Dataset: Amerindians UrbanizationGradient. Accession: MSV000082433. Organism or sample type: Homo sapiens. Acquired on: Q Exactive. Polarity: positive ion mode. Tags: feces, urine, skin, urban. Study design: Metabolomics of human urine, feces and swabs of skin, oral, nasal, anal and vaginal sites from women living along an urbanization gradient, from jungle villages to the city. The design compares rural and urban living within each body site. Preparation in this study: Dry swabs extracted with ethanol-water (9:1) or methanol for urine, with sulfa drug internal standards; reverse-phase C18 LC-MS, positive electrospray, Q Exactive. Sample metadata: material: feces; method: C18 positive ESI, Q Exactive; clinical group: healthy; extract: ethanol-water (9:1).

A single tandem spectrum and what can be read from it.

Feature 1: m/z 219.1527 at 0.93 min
69.0338 25
86.0602 65 C4H8NO+ (C6H15NS lost)
86.0966 241 C5H12N+ (C5H11NOS lost)
89.0420 74 C4H9S+ (C6H14N2O lost)
103.1230 21
117.0369 999 C5H9OS+ (C5H14N2 lost)
154.1227 155 C9H16NO+ (CH7NS lost)
171.1493 113 C9H19N2O+ (CH4S lost)
202.1260 39
219.1528 421 precursor

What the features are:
1 (219.1527): The ion is C10H23N2OS+. Likely class: Carboximidic acids and derivatives.
